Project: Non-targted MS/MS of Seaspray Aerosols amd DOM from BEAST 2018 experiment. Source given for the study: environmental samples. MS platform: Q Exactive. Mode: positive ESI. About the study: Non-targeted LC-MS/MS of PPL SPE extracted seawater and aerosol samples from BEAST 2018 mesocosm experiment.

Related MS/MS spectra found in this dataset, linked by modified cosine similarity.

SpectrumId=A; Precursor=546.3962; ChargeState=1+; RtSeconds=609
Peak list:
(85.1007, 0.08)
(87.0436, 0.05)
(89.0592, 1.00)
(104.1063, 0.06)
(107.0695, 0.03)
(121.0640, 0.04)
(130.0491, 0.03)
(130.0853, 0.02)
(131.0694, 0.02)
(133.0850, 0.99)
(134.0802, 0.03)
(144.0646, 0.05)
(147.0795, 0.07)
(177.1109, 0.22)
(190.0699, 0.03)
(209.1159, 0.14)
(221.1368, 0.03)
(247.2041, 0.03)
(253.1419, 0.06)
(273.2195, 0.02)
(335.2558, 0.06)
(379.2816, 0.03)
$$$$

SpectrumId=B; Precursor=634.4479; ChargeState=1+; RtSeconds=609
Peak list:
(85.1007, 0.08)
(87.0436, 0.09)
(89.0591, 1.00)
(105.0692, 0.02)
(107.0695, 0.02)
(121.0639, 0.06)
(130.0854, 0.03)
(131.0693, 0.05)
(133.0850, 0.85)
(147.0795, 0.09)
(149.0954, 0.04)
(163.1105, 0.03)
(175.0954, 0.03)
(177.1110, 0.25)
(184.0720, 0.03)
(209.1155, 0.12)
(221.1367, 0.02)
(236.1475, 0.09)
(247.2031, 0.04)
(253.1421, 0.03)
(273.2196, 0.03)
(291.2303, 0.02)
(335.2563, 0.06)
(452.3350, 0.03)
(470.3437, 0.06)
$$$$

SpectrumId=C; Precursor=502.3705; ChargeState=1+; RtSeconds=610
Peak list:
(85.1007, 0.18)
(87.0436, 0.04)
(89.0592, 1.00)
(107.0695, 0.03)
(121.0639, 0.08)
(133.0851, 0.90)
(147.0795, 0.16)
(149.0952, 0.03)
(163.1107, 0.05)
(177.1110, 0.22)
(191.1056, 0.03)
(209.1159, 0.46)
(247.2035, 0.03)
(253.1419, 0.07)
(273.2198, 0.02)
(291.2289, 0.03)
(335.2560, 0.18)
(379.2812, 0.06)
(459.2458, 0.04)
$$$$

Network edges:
B = A +C4H8O2 (88.0517)
B = C +C6H12O3 (132.0775)

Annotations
B: [M+NH4]+ of C33H60O10. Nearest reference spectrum Nonoxynol-9, CCCCCCCCCc1ccc(OCCOCCOCCOCCOCCOCCOCCOCCOCCO)cc1; the fit is partial, so an isomer is as likely. (Phenol ethers)
A: C29H56NO8+; most likely C29H52O8 as [M+NH4]+. No structure assigned. Class: Benzene and substituted derivatives.
C: C27H52NO7+; most likely C27H48O7 as [M+NH4]+. No structure assigned. Class: Benzene and substituted derivatives.
